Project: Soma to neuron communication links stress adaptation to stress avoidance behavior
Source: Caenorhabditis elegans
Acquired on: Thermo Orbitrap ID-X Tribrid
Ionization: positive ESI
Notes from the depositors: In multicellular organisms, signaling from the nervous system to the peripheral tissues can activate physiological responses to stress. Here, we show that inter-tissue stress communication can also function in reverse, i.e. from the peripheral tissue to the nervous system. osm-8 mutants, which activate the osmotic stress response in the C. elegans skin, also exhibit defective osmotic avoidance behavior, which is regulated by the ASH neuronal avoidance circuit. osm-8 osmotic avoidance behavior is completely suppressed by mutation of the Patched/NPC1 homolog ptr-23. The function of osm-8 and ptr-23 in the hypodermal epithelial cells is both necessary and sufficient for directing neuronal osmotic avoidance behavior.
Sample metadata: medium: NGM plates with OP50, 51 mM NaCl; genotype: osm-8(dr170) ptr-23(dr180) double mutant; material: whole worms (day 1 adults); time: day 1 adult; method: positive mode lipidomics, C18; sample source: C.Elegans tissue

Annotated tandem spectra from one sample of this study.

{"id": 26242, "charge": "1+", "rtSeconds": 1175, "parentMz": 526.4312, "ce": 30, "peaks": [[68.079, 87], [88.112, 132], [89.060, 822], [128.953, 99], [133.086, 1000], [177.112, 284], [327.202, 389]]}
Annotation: Ion C27H60NO8+, likely [M+NH4]+ of C27H56O8; structure open. Class: Organooxygen compounds.
Structure candidates for C27H56O8 [M+NH4]+, most likely first: 19% CCCCCCCCCCCCCOCCOCCOCCOCCOCCOCCOCCO; 10% CCCCCCCCCCCC(C)OCCOCCOCCOCCOCCOCCOCCO (in silico); 71% something else

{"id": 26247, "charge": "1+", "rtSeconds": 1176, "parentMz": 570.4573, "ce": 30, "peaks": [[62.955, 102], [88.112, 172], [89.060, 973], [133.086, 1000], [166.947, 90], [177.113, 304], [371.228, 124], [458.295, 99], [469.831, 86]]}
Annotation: Ion C29H64NO9+, likely [M+NH4]+ of C29H60O9; structure open. Class: Organooxygen compounds.
Fragment ions: 89.060 = C4H9O2+; 133.086 = C6H13O3+; 177.113 = C8H17O4+; 371.228 = C16H35O9+
Structure candidates for C29H60O9 [M+NH4]+, most likely first: 26% CCCCCCCCCCCC(C)OCCOCCOCCOCCOCCOCCOCCOCCO; 14% CCCCCCCCCCCCCOCCOCCOCCOCCOCCOCCOCCOCCO; 4% CCCCCCCCCCC(CC)OCCOCCOCCOCCOCCOCCOCCOCCO (in silico); 3% CCCCCCC(CCCCCC)OCCOCCOCCOCCOCCOCCOCCOCCO (in silico); 53% something else

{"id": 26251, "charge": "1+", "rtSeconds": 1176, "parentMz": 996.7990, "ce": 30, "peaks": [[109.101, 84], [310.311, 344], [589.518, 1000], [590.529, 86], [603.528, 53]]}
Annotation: The ion is C58H111NO9P+. Class: Glycerophospholipids.
Fragment ions: 109.101 = C8H13+; 589.518 = C38H69O4+

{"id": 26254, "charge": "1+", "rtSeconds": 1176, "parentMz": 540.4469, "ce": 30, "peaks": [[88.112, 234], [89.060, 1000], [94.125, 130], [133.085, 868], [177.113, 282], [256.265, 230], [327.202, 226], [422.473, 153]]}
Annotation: The ion is C28H62NO8+. Class: Organooxygen compounds.

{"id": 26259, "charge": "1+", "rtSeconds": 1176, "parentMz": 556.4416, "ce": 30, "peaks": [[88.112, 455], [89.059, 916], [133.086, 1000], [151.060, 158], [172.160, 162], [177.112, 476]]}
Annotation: The ion is C28H62NO9+.
Fragment ions: 89.059 = C4H9O2+; 133.086 = C6H13O3+; 151.060 = C5H11O5+; 177.112 = C8H17O4+

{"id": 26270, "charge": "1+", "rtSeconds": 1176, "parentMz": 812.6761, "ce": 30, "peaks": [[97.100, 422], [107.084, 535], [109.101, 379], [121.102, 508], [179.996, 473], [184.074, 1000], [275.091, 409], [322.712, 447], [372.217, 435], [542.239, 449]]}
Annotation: No annotation.

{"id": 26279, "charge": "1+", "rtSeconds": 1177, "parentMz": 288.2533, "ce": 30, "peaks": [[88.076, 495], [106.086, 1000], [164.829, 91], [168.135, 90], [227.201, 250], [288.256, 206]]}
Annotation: Lauryl diethanolamide, CCCCCCCCCCCC(=O)N(CCO)CCO or a close isomer (C16H33NO3, [M+H]+).
Fragment ions: 88.076 = C4H10NO+; 106.086 = C4H12NO2+; 288.256 = precursor
Structure candidates for C16H33NO3 [M+H]+, most likely first: 16% Lauryl diethanolamide, CCCCCCCCCCCC(=O)N(CCO)CCO; 84% something else

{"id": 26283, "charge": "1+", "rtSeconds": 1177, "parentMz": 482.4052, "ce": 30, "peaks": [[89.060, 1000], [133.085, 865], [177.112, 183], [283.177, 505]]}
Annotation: Ion C25H56NO7+, likely [M+NH4]+ of C25H52O7; structure open.
Structure candidates for C25H52O7 [M+NH4]+, most likely first: 28% CCCCCCCCCCCCCOCCOCCOCCOCCOCCOCCO; 6% CCCCCCCCCCCC(C)OCCOCCOCCOCCOCCOCCO (in silico); 66% something else

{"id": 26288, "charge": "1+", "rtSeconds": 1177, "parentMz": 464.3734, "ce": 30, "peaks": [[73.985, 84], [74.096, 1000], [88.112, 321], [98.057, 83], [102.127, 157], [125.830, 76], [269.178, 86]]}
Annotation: The ion is C28H50NO4+.
Fragment ions: 74.096 = C4H12N+; 88.112 = C5H14N+; 102.127 = C6H16N+

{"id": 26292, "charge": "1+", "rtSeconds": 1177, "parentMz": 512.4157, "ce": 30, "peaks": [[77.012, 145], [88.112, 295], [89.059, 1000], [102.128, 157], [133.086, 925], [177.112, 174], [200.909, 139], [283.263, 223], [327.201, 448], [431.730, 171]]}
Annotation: The ion is C26H58NO8+.
Fragment ions: 89.059 = C4H9O2+; 133.086 = C6H13O3+; 177.112 = C8H17O4+; 327.201 = C14H31O8+

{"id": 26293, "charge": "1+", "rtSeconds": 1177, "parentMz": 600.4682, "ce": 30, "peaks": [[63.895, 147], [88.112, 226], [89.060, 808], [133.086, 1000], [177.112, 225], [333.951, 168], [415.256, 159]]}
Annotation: The ion is C30H66NO10+.
Fragment ions: 89.060 = C4H9O2+; 133.086 = C6H13O3+; 177.112 = C8H17O4+

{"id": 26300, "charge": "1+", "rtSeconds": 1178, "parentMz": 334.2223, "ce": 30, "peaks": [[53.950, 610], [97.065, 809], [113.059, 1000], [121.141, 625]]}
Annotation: The ion is C16H32NO6+.
Fragment ions: 97.065 = C6H9O+; 113.059 = C6H9O2+

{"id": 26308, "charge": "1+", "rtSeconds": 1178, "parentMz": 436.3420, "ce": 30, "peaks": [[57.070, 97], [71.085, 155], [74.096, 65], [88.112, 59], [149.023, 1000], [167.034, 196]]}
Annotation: Ion C26H46NO4+, likely [M+NH4]+ of C26H42O4; structure open. Class: Benzene and substituted derivatives.
Fragment ions: 57.070 = C4H9+; 71.085 = C5H11+; 149.023 = C8H5O3+; 167.034 = C8H7O4+

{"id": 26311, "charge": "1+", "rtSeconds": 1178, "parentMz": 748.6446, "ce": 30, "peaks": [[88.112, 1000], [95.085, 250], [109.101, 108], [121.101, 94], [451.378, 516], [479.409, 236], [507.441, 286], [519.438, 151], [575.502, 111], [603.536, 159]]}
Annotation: The ion is C46H86NO6+. Class: Glycerolipids.
Fragment ions: 95.085 = C7H11+; 109.101 = C8H13+; 121.101 = C9H13+; 451.378 = C28H51O4+; 479.409 = C30H55O4+; 507.441 = C32H59O4+; 575.502 = C37H67O4+

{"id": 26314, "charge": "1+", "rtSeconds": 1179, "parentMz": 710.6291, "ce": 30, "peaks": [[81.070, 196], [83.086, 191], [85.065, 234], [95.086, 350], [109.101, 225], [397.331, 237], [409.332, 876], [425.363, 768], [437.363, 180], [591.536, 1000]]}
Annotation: The ion is C43H84NO6+. Class: Glycerolipids.
Fragment ions: 81.070 = C6H9+; 83.086 = C6H11+; 85.065 = C5H9O+; 95.086 = C7H11+; 109.101 = C8H13+; 397.331 = C24H45O4+; 425.363 = C26H49O4+; 437.363 = C27H49O4+; 591.536 = C41H69NO+•

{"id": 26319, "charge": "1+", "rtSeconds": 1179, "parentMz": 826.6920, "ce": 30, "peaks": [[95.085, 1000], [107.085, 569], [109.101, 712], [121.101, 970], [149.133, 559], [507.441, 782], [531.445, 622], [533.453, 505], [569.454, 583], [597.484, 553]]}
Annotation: The ion is C52H92NO6+.
Fragment ions: 95.085 = C7H11+; 107.085 = C8H11+; 109.101 = C8H13+; 121.101 = C9H13+; 149.133 = C11H17+; 507.441 = C32H59O4+; 569.454 = C37H61O4+

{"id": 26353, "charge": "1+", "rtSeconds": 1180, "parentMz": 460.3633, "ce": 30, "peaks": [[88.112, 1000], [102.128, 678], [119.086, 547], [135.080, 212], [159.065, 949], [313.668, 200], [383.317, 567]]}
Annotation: The ion is C25H50NO6+.
Fragment ions: 119.086 = C9H11+; 135.080 = C9H11O+; 159.065 = C7H11O4+

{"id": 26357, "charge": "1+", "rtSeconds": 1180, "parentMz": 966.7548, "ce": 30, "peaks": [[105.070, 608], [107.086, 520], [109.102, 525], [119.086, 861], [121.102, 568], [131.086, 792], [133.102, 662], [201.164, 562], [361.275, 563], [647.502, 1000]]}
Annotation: The ion is C63H100NO6+. Class: Glycerolipids.
Fragment ions: 105.070 = C8H9+; 107.086 = C8H11+; 109.102 = C8H13+; 119.086 = C9H11+; 121.102 = C9H13+; 131.086 = C10H11+; 133.102 = C10H13+; 201.164 = C15H21+; 361.275 = C26H35N+•; 647.502 = C43H67O4+

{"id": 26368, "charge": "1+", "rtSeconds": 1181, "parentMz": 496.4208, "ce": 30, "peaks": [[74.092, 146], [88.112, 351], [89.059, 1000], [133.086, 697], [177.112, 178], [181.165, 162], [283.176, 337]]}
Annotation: The ion is C26H58NO7+.
Fragment ions: 283.176 = C12H27O7+

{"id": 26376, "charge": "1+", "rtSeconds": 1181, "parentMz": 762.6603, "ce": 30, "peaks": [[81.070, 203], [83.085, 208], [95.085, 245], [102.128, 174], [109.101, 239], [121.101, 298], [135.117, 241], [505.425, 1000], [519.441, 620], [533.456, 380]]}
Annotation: The ion is C47H88NO6+.
Fragment ions: 81.070 = C6H9+; 83.085 = C6H11+; 95.085 = C7H11+; 109.101 = C8H13+; 121.101 = C9H13+; 135.117 = C10H15+; 505.425 = C32H57O4+; 519.441 = C33H59O4+; 533.456 = C34H61O4+

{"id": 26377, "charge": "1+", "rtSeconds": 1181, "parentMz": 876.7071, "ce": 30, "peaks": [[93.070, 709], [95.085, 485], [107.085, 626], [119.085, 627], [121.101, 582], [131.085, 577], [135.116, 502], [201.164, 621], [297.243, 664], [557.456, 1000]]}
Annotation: Level 3: TG 53:9 | C56H90O6 | [M+NH4]+. Only the total of carbons and double bonds is known.
Fragment ions: 93.070 = C7H9+; 95.085 = C7H11+; 107.085 = C8H11+; 119.085 = C9H11+; 121.101 = C9H13+; 131.085 = C10H11+; 135.116 = C10H15+; 201.164 = C15H21+; 557.456 = C36H61O4+

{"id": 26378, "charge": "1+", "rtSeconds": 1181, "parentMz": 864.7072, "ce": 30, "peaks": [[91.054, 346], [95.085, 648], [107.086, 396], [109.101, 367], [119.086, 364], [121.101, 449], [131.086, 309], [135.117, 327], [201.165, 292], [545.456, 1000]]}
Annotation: The ion is C55H94NO6+.
Fragment ions: 91.054 = C7H7+; 95.085 = C7H11+; 107.086 = C8H11+; 109.101 = C8H13+; 119.086 = C9H11+; 121.101 = C9H13+; 131.086 = C10H11+; 135.117 = C10H15+; 545.456 = C35H61O4+

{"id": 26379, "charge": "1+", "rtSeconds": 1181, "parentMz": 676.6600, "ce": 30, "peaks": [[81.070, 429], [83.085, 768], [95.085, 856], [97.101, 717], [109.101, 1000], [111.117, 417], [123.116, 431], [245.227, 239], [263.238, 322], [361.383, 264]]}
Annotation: The ion is C44H86NO3+.
Fragment ions: 81.070 = C6H9+; 83.085 = C6H11+; 95.085 = C7H11+; 97.101 = C7H13+; 109.101 = C8H13+; 111.117 = C8H15+; 123.116 = C9H15+; 245.227 = C18H29+; 361.383 = C26H49+

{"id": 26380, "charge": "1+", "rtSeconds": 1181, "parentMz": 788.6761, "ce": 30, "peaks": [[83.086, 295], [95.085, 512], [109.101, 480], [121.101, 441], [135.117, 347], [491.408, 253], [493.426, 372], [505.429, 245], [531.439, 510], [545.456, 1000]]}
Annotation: Lipid: TG 46:4 (C49H86O6, [M+NH4]+).
Fragment ions: 83.086 = C6H11+; 95.085 = C7H11+; 109.101 = C8H13+; 121.101 = C9H13+; 135.117 = C10H15+; 491.408 = C31H55O4+; 531.439 = C34H59O4+; 545.456 = C35H61O4+

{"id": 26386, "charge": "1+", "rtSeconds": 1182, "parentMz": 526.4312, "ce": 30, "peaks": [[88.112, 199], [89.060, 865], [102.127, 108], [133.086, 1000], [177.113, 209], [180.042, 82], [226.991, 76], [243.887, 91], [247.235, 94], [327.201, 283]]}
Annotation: Ion C27H60NO8+, likely [M+NH4]+ of C27H56O8; structure open.
Fragment ions: 327.201 = C14H31O8+
Structure candidates for C27H56O8 [M+NH4]+, most likely first: 19% CCCCCCCCCCCCCOCCOCCOCCOCCOCCOCCOCCO; 10% CCCCCCCCCCCC(C)OCCOCCOCCOCCOCCOCCOCCO (in silico); 71% something else

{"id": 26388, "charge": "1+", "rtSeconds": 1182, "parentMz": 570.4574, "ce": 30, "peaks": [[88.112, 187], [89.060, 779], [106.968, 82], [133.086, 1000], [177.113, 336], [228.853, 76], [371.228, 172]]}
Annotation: Ion C29H64NO9+, likely [M+NH4]+ of C29H60O9; structure open.
Fragment ions: 89.060 = C4H9O2+; 133.086 = C6H13O3+; 177.113 = C8H17O4+; 371.228 = C16H35O9+
Structure candidates for C29H60O9 [M+NH4]+, most likely first: 26% CCCCCCCCCCCC(C)OCCOCCOCCOCCOCCOCCOCCOCCO; 14% CCCCCCCCCCCCCOCCOCCOCCOCCOCCOCCOCCOCCO; 4% CCCCCCCCCCC(CC)OCCOCCOCCOCCOCCOCCOCCOCCO (in silico); 3% CCCCCCC(CCCCCC)OCCOCCOCCOCCOCCOCCOCCOCCO (in silico); 53% something else

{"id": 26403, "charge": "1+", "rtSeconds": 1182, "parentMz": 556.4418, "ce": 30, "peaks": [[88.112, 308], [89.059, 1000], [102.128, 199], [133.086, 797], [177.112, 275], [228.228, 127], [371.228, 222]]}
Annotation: The ion is C28H62NO9+. Class: Organooxygen compounds.
Fragment ions: 89.059 = C4H9O2+; 133.086 = C6H13O3+; 177.112 = C8H17O4+

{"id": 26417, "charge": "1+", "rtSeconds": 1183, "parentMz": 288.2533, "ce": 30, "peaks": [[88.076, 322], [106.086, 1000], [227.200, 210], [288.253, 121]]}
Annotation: Lauryl diethanolamide, CCCCCCCCCCCC(=O)N(CCO)CCO or a close isomer (C16H33NO3, [M+H]+).
Fragment ions: 88.076 = C4H10NO+; 106.086 = C4H12NO2+; 227.200 = C14H27O2+ (C2H7NO lost); 288.253 = precursor
Structure candidates for C16H33NO3 [M+H]+, most likely first: 16% Lauryl diethanolamide, CCCCCCCCCCCC(=O)N(CCO)CCO; 84% something else

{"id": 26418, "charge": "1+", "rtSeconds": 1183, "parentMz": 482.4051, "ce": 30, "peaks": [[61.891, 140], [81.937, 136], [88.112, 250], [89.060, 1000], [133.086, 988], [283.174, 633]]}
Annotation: The ion is C25H56NO7+.

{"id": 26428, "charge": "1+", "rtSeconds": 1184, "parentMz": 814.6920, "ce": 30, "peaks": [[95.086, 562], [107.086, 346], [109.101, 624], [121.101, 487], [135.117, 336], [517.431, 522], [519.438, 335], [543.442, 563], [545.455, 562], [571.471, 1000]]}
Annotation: Formula only (level 4): ion C51H92NO6+; adduct uncertain.
Fragment ions: 95.086 = C7H11+; 107.086 = C8H11+; 109.101 = C8H13+; 121.101 = C9H13+; 135.117 = C10H15+; 545.455 = C35H61O4+; 571.471 = C37H63O4+
